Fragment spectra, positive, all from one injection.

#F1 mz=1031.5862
126.022 0.06 = C2H8NO3S+ | 337.250 0.07 | 355.261 0.07 | 462.265 0.28 | 463.268 0.12 | 464.266 0.03 | 480.276 1.00 | 481.279 0.27 | 482.275 0.09 | 498.285 0.11 | 499.294 0.03 | 516.298 0.06
Annotation: Ion formula C52H91N2O14S2+; adduct and structure open. Likely class: Steroids and steroid derivatives. tR 306 s.
Possible structures for C26H45NO7S [2M+H]+ (probability): taurohyocholic acid, CC(CCC(=O)NCCS(=O)(=O)O)C1CCC2C3C(O)C(O)C4CC(O)CCC4(C)C3CCC12C 0.30; none of these 0.70

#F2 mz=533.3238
110.073 0.08 | 126.022 0.20 = C2H8NO3S+ | 147.116 0.09 = C11H15+ | 160.122 0.10 | 175.148 0.09 = C13H19+ | 199.146 0.10 = C15H19+ | 208.065 0.18 = C7H14NO4S+ | 213.167 0.08 = C13H25S+ | 215.170 0.08 | 227.139 0.20 = C11H19N2O3+ | 228.142 0.10 = C12H22NOS+ | 255.176 0.08 | 309.258 0.08 = C23H33+ | 319.242 0.19 | 337.251 0.55 | 338.256 0.22 | 354.176 0.08 | 368.189 0.08 | 410.129 0.09 | 462.265 1.00 = C26H40NO4S+ (H9NO3 lost) | 463.268 0.20 | 464.266 0.08 = C22H42NO7S+ (C4H7N lost) | 464.274 0.11 | 480.276 0.17 = C26H42NO5S+ (2 H2O + NH3 lost) | 481.740 0.11 | 500.213 0.40 | 501.220 0.13 | 518.226 0.28
Annotation: Taurocholic acid, CC(CCC(=O)NCCS(=O)(=O)O)C1CCC2C3C(O)CC4CC(O)CCC4(C)C3CC(O)C12C or a close isomer (C26H45NO7S, [M+NH4]+). Likely class: Steroids and steroid derivatives. tR 351 s.
Possible structures for C26H45NO7S [M+NH4]+ (probability): Taurocholic acid, CC(CCC(=O)NCCS(=O)(=O)O)C1CCC2C3C(O)CC4CC(O)CCC4(C)C3CC(O)C12C 0.48; CC(CCC(=O)NCCS(=O)(=O)O)C1CCC2C3(O)CCC4CC(O)CCC4(C)C3CC(O)C12C 0.06; none of these 0.46

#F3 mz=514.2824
126.022 1.00 = C2H8NO3S+ | 147.116 0.14 = C11H15+ | 159.116 0.27 = C12H15+ | 161.133 0.18 = C12H17+ | 173.132 0.14 = C13H17+ | 175.111 0.13 = C12H15O+ | 185.131 0.15 = C14H17+ | 197.132 0.13 = C15H17+ | 199.147 0.23 = C15H19+ | 208.063 0.29 = C7H14NO4S+ | 211.145 0.13 | 223.146 0.13 = C17H19+ | 227.142 0.26 = C16H19O+ | 241.158 0.13 = C17H21O+ | 317.222 0.19 | 319.241 0.23 = C24H31+ | 335.236 0.64 = C24H31O+ | 336.239 0.16 | 337.250 0.53 = C24H33O+ | 353.246 0.42 = C24H33O2+ | 355.262 0.38 = C24H35O2+ | 371.258 0.17 | 460.251 0.32 | 462.265 0.46 | 463.269 0.14 | 478.260 0.30 = C26H40NO5S+ (2 H2O lost) | 480.275 0.24 | 496.272 0.15 = C26H42NO6S+ (H2O lost)
Annotation: Level 3: related to the [M+H-H2O]+ ion of taurohyocholic acid, CC(CCC(=O)NCCS(=O)(=O)O)C1CCC2C3C(O)C(O)C4CC(O)CCC4(C)C3CCC12C, with +O (+15.9949 Da). Ion formula C26H44NO7S+. Treat the relationship as a lead only. tR 317 s.

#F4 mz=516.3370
110.070 0.13 = C5H8N3+ | 120.079 0.16 | 129.101 0.16 | 132.102 0.15 = C6H14NO2+ | 142.122 0.18 = C8H16NO+ | 143.118 1.00 = C7H15N2O+ | 144.122 0.11 | 155.122 0.12 | 159.090 0.17 = C10H11N2+ | 169.131 0.19 | 171.112 0.89 = C8H15N2O2+ | 187.143 0.39 = C9H19N2O2+ | 188.146 0.13 | 197.128 0.19 = C10H17N2O2+ | 199.179 0.15 | 201.121 0.15 | 215.138 0.67 = C10H19N2O3+ | 216.141 0.13 | 233.149 0.67 = C10H21N2O4+ | 239.177 0.16 = C18H23+ | 243.136 0.14 | 271.059 0.31 | 284.195 0.25 = C14H26N3O3+ | 328.224 0.32 | 346.231 0.14 = C16H32N3O5+ | 367.235 0.12 | 385.244 0.18 = C18H33N4O5+ | 498.327 0.12 = C24H44N5O6+ (H2O lost)
Annotation: Likely formula C24H45N5O7 ([M+H]+, ion C24H46N5O7+). Likely class: Carboxylic acids and derivatives. tR 286 s.

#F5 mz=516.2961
126.022 1.00 = C2H8NO3S+ | 133.099 0.11 | 149.134 0.10 | 157.100 0.10 = C12H13+ | 159.117 0.20 = C12H15+ | 161.132 0.19 = C12H17+ | 163.111 0.10 = C11H15O+ | 173.133 0.15 = C13H17+ | 185.129 0.12 | 208.064 0.15 = C7H14NO4S+ | 213.163 0.11 = C16H21+ | 223.148 0.09 = C17H19+ | 227.143 0.13 = C16H19O+ | 239.174 0.09 | 241.157 0.09 = C17H21O+ | 317.226 0.09 | 319.239 0.13 = C24H31+ | 325.254 0.10 = C20H37OS+ | 335.235 0.22 = C24H31O+ | 337.251 0.49 = C24H33O+ | 353.244 0.18 = C24H33O2+ | 354.251 0.12 | 355.260 0.25 = C24H35O2+ | 460.248 0.10 | 462.263 0.37 | 463.266 0.16 | 478.259 0.11 | 480.274 0.19 = C26H42NO5S+ (2 H2O lost)
Annotation: Likely formula C26H45NO7S ([M+H]+, ion C26H46NO7S+). Likely class: Steroids and steroid derivatives. tR 325 s.
Possible structures for C26H45NO7S [M+H]+ (probability): taurohyocholic acid, CC(CCC(=O)NCCS(=O)(=O)O)C1CCC2C3C(O)C(O)C4CC(O)CCC4(C)C3CCC12C 0.30; CC(CCC(=O)NCCS(=O)(=O)O)C1CCC2C3(O)CCC4CC(O)CCC4(C)C3CC(O)C12C 0.05; CC(CCC(=O)NCCS(=O)(=O)O)C1CCC2C3CC(O)C4CC(O)CCC4(C)C3CC(O)C12C 0.03; none of these 0.62

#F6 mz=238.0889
91.056 0.18 = C4H11S+ | 105.070 0.29 = C8H9+ | 107.086 0.78 = C8H11+ | 108.088 0.08 | 115.054 0.04 = C9H7+ | 117.068 0.04 | 119.086 0.21 = C9H11+ | 130.064 0.07 = C9H8N+ | 131.075 0.10 | 132.007 0.04 | 134.096 1.00 = C9H12N+ | 135.099 0.09 | 144.081 0.12 = C10H10N+ (C2H6O2S lost) | 145.089 0.68 = C10H11N+• | 146.094 0.28 | 147.100 0.04 | 149.041 0.27 = C9H9S+ (C3H7NO2 lost) | 150.048 0.04 | 151.057 0.20 = C9H11S+ (C3H5NO2 lost) | 158.095 0.29 = C11H12N+ (CH4O2S lost) | 159.100 0.05 | 160.107 0.06 | 166.069 0.07 = C9H12NS+ (C3H4O2 lost) | 175.054 0.16 | 176.063 0.05 | 192.082 0.28 | 194.086 0.05 | 238.088 0.25 = C12H16NO2S+ precursor
Annotation: Likely formula C12H15NO2S ([M+H]+, ion C12H16NO2S+). Likely class: Carboxylic acids and derivatives. tR 251 s.
Possible structures for C12H15NO2S [M+H]+ (probability): 2-(3,4-dimethylphenyl)-1,3-thiazolidine-4-carboxylic acid, Cc1ccc(C2NC(C(=O)O)CS2)cc1C 0.16; 2-(3,5-dimethylphenyl)-1,3-thiazolidine-4-carboxylic acid, Cc1cc(C)cc(C2NC(C(=O)O)CS2)c1 0.16; none of these 0.68

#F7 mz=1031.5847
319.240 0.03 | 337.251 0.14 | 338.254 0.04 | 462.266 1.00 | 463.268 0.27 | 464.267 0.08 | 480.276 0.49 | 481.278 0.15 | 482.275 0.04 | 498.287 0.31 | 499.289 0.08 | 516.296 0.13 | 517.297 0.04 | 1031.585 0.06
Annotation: Ion formula C52H91N2O14S2+; adduct and structure open. Likely class: Steroids and steroid derivatives. tR 342 s.

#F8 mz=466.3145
131.087 0.12 | 133.101 0.10 = C10H13+ | 143.084 0.10 = C11H11+ | 145.101 0.09 = C11H13+ | 157.099 0.13 | 158.080 0.25 = C7H12NO3+ | 159.115 0.18 = C12H15+ | 171.115 0.13 = C13H15+ | 185.130 0.18 | 199.146 0.20 = C15H19+ | 209.135 0.27 | 211.148 0.12 = C16H19+ | 213.163 0.32 = C16H21+ | 214.166 0.14 | 225.163 0.14 = C17H21+ | 227.142 0.39 = C16H19O+ | 227.179 0.22 = C17H23+ | 237.166 0.13 | 293.222 0.10 | 295.238 0.18 | 304.188 0.13 | 319.240 0.44 = C24H31+ | 320.243 0.19 | 337.250 0.89 = C24H33O+ | 338.251 0.21 | 412.283 1.00 = C26H38NO3+ (3 H2O lost) | 413.285 0.33 | 430.293 0.14
Annotation: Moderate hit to glycocholic acid, CC(CCC(=O)NCC(=O)O)C1CCC2C3C(O)CC4CC(O)CCC4(C)C3CC(O)C12C; C26H43NO6 as [M+H]+. The formula is firmer than the structure. Belongs to Steroids and steroid derivatives. tR 372 s.

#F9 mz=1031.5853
126.022 0.13 = C2H8NO3S+ | 319.240 0.03 | 337.251 0.11 | 355.262 0.09 = C24H35O2+ | 462.267 0.34 | 463.268 0.12 | 480.276 1.00 | 481.280 0.31 | 482.275 0.09 | 498.287 0.16 | 499.290 0.07 | 516.296 0.05 | 1031.583 0.04 = C52H91N2O14S2+ precursor
Annotation: Ion formula C52H91N2O14S2+; adduct and structure open. Likely class: Steroids and steroid derivatives. tR 310 s.
Possible structures for C26H45NO7S [2M+H]+ (probability): taurohyocholic acid, CC(CCC(=O)NCCS(=O)(=O)O)C1CCC2C3C(O)C(O)C4CC(O)CCC4(C)C3CCC12C 0.30; none of these 0.70

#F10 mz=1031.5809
126.022 0.32 = C2H8NO3S+ | 320.240 0.07 | 335.234 0.15 | 353.251 0.10 | 355.262 0.09 = C24H35O2+ | 371.261 0.09 = C21H39O3S+ | 373.273 0.08 | 379.179 0.07 | 460.250 0.15 | 462.265 0.72 | 463.269 0.17 | 478.261 0.45 | 479.262 0.24 | 480.276 1.00 | 481.279 0.52 | 482.273 0.15 | 496.271 0.71 | 497.271 0.34 | 498.278 0.26 | 499.278 0.16 | 500.288 0.07 | 514.282 0.31 | 515.286 0.12 | 516.299 0.09 | 773.991 0.06 | 774.468 0.08 | 860.739 0.07 | 863.103 0.07
Annotation: Ion formula C52H91N2O14S2+; adduct and structure open. Likely class: Steroids and steroid derivatives. tR 318 s.
Possible structures for C26H45NO7S [2M+H]+ (probability): taurohyocholic acid, CC(CCC(=O)NCCS(=O)(=O)O)C1CCC2C3C(O)C(O)C4CC(O)CCC4(C)C3CCC12C 0.30; Taurocholic acid, CC(CCC(=O)NCCS(=O)(=O)O)C1CCC2C3C(O)CC4CC(O)CCC4(C)C3CC(O)C12C 0.13; none of these 0.57

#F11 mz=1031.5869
126.021 0.07 = C2H8NO3S+ | 319.242 0.04 | 337.252 0.09 | 355.262 0.06 = C24H35O2+ | 450.262 0.03 | 462.265 0.45 | 463.271 0.15 | 480.275 1.00 | 481.280 0.41 | 482.278 0.07 | 498.286 0.12 | 499.296 0.04 | 500.285 0.03 | 502.245 0.03 | 516.297 0.14 | 858.399 0.04 | 1031.583 0.04 = C52H91N2O14S2+ precursor
Annotation: Ion formula C52H91N2O14S2+; adduct and structure open. Likely class: Steroids and steroid derivatives. tR 304 s.
Possible structures for C26H45NO7S [2M+H]+ (probability): taurohyocholic acid, CC(CCC(=O)NCCS(=O)(=O)O)C1CCC2C3C(O)C(O)C4CC(O)CCC4(C)C3CCC12C 0.30; none of these 0.70

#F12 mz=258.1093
98.984 0.32 = H4O4P+ | 101.069 0.05 | 104.107 0.44 = C5H14NO+ | 110.071 0.24 | 120.080 0.25 | 122.105 0.05 | 124.042 0.09 | 124.999 1.00 = C2H6O4P+ | 128.021 0.05 | 129.099 0.08 | 130.065 0.06 | 136.072 0.06 | 141.069 0.09 | 147.118 0.07 | 158.092 0.06 | 159.071 0.08 | 166.060 0.18 | 167.065 0.05 | 175.120 0.06 | 176.077 0.08 | 181.028 0.05 | 184.073 0.44 = C5H15NO4P+ (C3H6O2 lost) | 185.079 0.07 | 185.978 0.05 | 186.115 0.06 | 196.993 0.07 | 250.153 0.05 | 258.111 0.10 = C8H21NO6P+ precursor
Annotation: Ion formula C8H21NO6P+; adduct and structure open. tR 50 s.

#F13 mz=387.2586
110.071 0.13 = C5H8N3+ | 116.069 0.04 | 118.087 0.07 = C5H12NO2+ | 129.101 0.04 | 130.087 0.03 | 136.073 0.05 | 139.084 0.04 | 143.117 1.00 = C7H15N2O+ | 144.119 0.12 | 145.118 0.04 | 171.112 0.72 = C8H15N2O2+ | 171.147 0.09 = C9H19N2O+ | 172.118 0.05 | 172.148 0.04 | 173.088 0.03 | 175.118 0.03 | 187.145 0.04 | 196.072 0.03 | 197.125 0.03 | 199.103 0.03 | 199.144 0.03 | 217.153 0.35 = C10H21N2O3+ | 218.156 0.05 | 219.155 0.03 | 266.119 0.03 | 270.180 0.07 = C13H24N3O3+ | 323.145 0.03
Annotation: Likely formula C18H34N4O5 ([M+H]+, ion C18H35N4O5+). Likely class: Polypeptides. tR 167 s.
Possible structures for C18H34N4O5 [M+H]+ (probability): CC(N)C(=O)NC(C(=O)NC(C(=O)NC(C(=O)O)C(C)C)C(C)C)C(C)C (in silico) 0.16; none of these 0.84

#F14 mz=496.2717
126.022 1.00 = C2H8NO3S+ | 131.084 0.14 = C10H11+ | 145.102 0.27 = C11H13+ | 147.114 0.21 | 157.099 0.19 | 159.117 0.40 = C12H15+ | 161.132 0.25 = C12H17+ | 163.112 0.23 = C11H15O+ | 173.128 0.19 | 175.142 0.13 | 185.130 0.18 | 197.130 0.16 | 199.146 0.20 = C15H19+ | 208.060 0.18 = C10H10NO4+ | 227.143 0.22 = C16H19O+ | 251.175 0.12 | 269.183 0.12 | 300.126 0.23 = C14H22NO4S+ | 317.228 0.12 | 335.234 0.45 = C24H31O+ | 337.251 0.20 = C24H33O+ | 338.248 0.12 | 353.245 0.27 = C24H33O2+ | 355.261 0.18 = C24H35O2+ | 371.259 0.13 | 460.251 0.16 = C26H38NO4S+ (2 H2O lost) | 462.269 0.16 | 480.276 0.21
Annotation: Ion formula C26H42NO6S+; adduct and structure open. Likely class: Steroids and steroid derivatives. tR 317 s.

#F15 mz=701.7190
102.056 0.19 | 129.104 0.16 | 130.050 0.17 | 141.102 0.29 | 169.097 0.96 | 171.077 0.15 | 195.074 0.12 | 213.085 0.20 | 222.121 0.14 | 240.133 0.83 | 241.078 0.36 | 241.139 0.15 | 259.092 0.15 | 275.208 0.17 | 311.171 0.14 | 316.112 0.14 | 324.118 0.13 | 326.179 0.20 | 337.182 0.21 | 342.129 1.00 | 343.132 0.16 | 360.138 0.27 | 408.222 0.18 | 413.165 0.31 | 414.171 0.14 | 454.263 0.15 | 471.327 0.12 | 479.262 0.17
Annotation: Unassigned. tR 190 s.

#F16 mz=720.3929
101.072 0.37 | 129.102 0.40 | 141.103 0.42 = C7H13N2O+ | 169.096 0.33 | 175.118 0.33 | 183.111 0.17 | 186.124 0.18 | 198.121 0.15 | 200.136 0.23 | 213.085 0.14 | 226.117 1.00 | 269.161 0.15 | 279.143 0.18 | 297.154 0.56 = C14H17N8+ | 317.192 0.27 = C20H25F2N+• | 325.185 0.33 = C16H21N8+ | 368.228 0.22 = C18H26N9+ | 396.220 0.31 | 397.223 0.19 = C20H26FN8+ | 412.218 0.21 | 446.234 0.19 | 483.253 0.23 | 566.282 0.23 | 684.872 0.17 | 685.368 0.19 | 718.032 0.17 | 718.365 0.23 | 720.392 0.87 = C41H48F2N9O+ precursor
Annotation: Level 4: C41H47F2N9O | [M+H]+. tR 228 s.

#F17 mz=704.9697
104.053 0.33 | 110.071 0.30 = C5H8N3+ | 120.080 0.25 | 129.102 1.00 | 136.075 0.44 | 149.072 0.25 | 156.077 0.17 | 175.117 0.20 | 186.122 0.27 = C8H16N3O2+ | 187.145 0.52 = C9H19N2O2+ | 197.129 0.32 = C7H18FN2O3+ | 201.123 0.25 = C9H17N2O3+ | 215.137 0.26 = C10H19N2O3+ | 233.165 0.18 = C14H21N2O+ | 239.147 0.21 | 240.131 0.25 = C12H16F2N3+ | 242.146 0.20 = C12H18F2N3+ | 243.130 0.17 | 244.090 0.19 | 253.166 0.20 = C12H21N4O2+ | 260.104 0.58 | 372.210 0.19 | 373.191 0.33 | 401.166 0.18 | 554.241 0.23 | 630.311 0.20 | 668.901 0.18 | 669.406 0.32
Annotation: C18H21BrF2KN4O16+ fits the precursor and fragments; [M+K]+ of C18H21BrF2N4O16. Structure not assigned. tR 338 s.

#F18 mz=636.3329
129.102 0.25 | 145.060 0.19 = C5H9N2O3+ | 166.086 0.21 = C9H12NO2+ | 171.113 0.37 = C8H15N2O2+ | 184.071 0.20 = C7H10N3O3+ | 186.122 0.22 | 202.081 0.58 = C7H12N3O4+ | 214.118 0.32 = C9H16N3O3+ | 241.093 0.21 | 259.102 0.80 | 265.152 0.21 | 273.153 0.57 | 301.149 0.25 | 312.167 0.25 | 326.179 0.22 | 330.175 0.85 | 340.162 0.38 | 344.190 0.41 | 354.176 0.25 | 358.172 1.00 = C14H24N5O6+ | 372.186 0.30 | 426.235 0.25 | 443.260 0.80 | 444.262 0.25 | 453.242 0.19 | 471.252 0.45 | 472.259 0.19 | 636.331 0.78 = C29H46N7O9+ precursor
Annotation: Likely formula C29H45N7O9 ([M+H]+, ion C29H46N7O9+). Likely class: Polypeptides. tR 232 s.

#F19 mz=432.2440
110.071 0.16 = C5H8N3+ | 120.066 0.12 | 129.066 0.30 = C5H9N2O2+ | 129.101 0.13 | 130.048 0.24 | 130.084 0.12 | 141.067 0.20 | 147.073 0.15 | 147.112 0.12 = C6H15N2O2+ | 152.106 0.21 = C9H14NO+ | 155.080 0.14 = C5H9N5O+• | 157.133 0.16 = C8H17N2O+ | 169.132 0.23 = C9H17N2O+ | 171.075 0.14 | 173.093 0.30 = C7H13N2O3+ | 185.128 0.13 = C9H17N2O2+ | 191.101 0.27 = C7H15N2O4+ | 196.144 0.92 = C10H18N3O+ | 197.128 1.00 = C10H17N2O2+ | 198.130 0.16 | 214.154 0.75 = C10H20N3O2+ | 224.137 0.38 = C11H18N3O2+ | 225.095 0.13 | 225.122 0.16 = C11H17N2O3+ | 236.150 0.11 | 242.147 0.16 | 295.175 0.13 | 414.229 0.34
Annotation: Likely formula C18H33N5O7 ([M+H]+, ion C18H34N5O7+). tR 42 s.
Possible structures for C18H33N5O7 [M+H]+ (probability): CC(C)CC(NC(=O)C(N)CCC(N)=O)C(=O)NC(C)C(=O)NC(C(=O)O)C(C)O (in silico) 0.12; CCC(C)C(NC(=O)C(N)CCC(N)=O)C(=O)NC(C)C(=O)NC(C(=O)O)C(C)O (in silico) 0.06; none of these 0.82

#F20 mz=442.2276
110.071 0.07 = C5H8N3+ | 116.070 0.30 = C5H10NO2+ | 120.080 0.08 | 129.068 0.06 | 131.081 0.19 = C5H11N2O2+ | 136.072 0.06 = C3H10N3O3+ | 141.102 0.61 = C7H13N2O+ | 143.116 0.09 | 159.076 0.15 = C6H11N2O3+ | 165.055 0.06 = C9H9O3+ | 169.096 1.00 = C8H13N2O2+ | 170.101 0.11 | 187.107 0.44 = C8H15N2O3+ | 188.109 0.10 | 199.109 0.07 = C9H15N2O3+ | 213.107 0.06 = C6H17N2O6+ | 217.119 0.08 = C9H17N2O4+ | 239.108 0.08 | 256.127 0.30 = C11H18N3O4+ | 267.109 0.08 | 277.126 0.06 | 284.160 0.43 = C13H22N3O4+ | 285.167 0.13 | 286.166 0.08 | 290.075 0.06 | 299.171 0.07 = C13H23N4O4+ | 327.164 0.06 = C14H23N4O5+ | 356.145 0.07 = C15H22N3O7+ (C4H10N2 lost)
Annotation: Likely formula C19H31N5O7 ([M+H]+, ion C19H32N5O7+). Likely class: Polypeptides. tR 36 s.
Possible structures for C19H31N5O7 [M+H]+ (probability): CC(N)C(=O)NC(CO)C(=O)N1CCCC1C(=O)NC(C)C(=O)N1CCCC1C(=O)O (in silico) 0.11; CC(NC(=O)C1CCCN1C(=O)C(C)NC(=O)C(N)CO)C(=O)N1CCCC1C(=O)O (in silico) 0.06; none of these 0.83

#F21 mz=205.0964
91.054 0.05 = C7H7+ | 115.054 0.25 = C9H7+ (C2H6N2O2 lost) | 116.059 0.03 | 117.059 0.14 | 118.065 0.95 = C8H8N+ (piece *c1c[nH]c2ccccc12) | 119.068 0.08 | 130.065 0.20 = C9H8N+ indolylmethyl (quinolinium) | 131.070 0.04 | 132.081 0.29 = C9H10N+ (piece *Cc1c[nH]c2ccccc12) | 142.064 0.23 = C10H8N+ (CH5NO2 lost) | 143.073 0.48 = C10H9N+• | 144.080 0.44 = C10H10N+ (CH3NO2 lost) | 145.082 0.05 | 146.060 1.00 = C9H8NO+ (C2H5NO lost) | 147.063 0.09 | 159.091 0.14 = C10H11N2+ tryptophan immonium | 170.059 0.19 = C11H8NO+ (H2O + NH3 lost) | 188.070 0.17 = C11H10NO2+ (NH3 lost)
Annotation: C11H12N2O2, seen as [M+H]+. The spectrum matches Tryptophan, NC(Cc1c[nH]c2ccccc12)C(=O)O (MSI level 2). Compound class: Organoheterocyclic compounds / Indoles and derivatives. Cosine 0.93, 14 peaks. tR 55 s.

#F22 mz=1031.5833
126.022 0.10 = C2H8NO3S+ | 337.251 0.08 | 355.262 0.05 = C24H35O2+ | 462.266 0.29 | 463.269 0.10 | 464.265 0.03 | 480.276 1.00 | 481.278 0.26 | 482.278 0.08 | 498.286 0.14 | 499.288 0.04 | 516.295 0.04
Annotation: Ion formula C52H91N2O14S2+; adduct and structure open. Likely class: Steroids and steroid derivatives. tR 309 s.
Possible structures for C26H45NO7S [2M+H]+ (probability): taurohyocholic acid, CC(CCC(=O)NCCS(=O)(=O)O)C1CCC2C3C(O)C(O)C4CC(O)CCC4(C)C3CCC12C 0.30; none of these 0.70

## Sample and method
Sample origin: Mus musculus
MS platform: maXis
Preparation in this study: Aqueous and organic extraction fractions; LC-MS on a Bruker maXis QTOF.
Extract: aqueous
Title: Mouse dataset
Keywords: Mouse
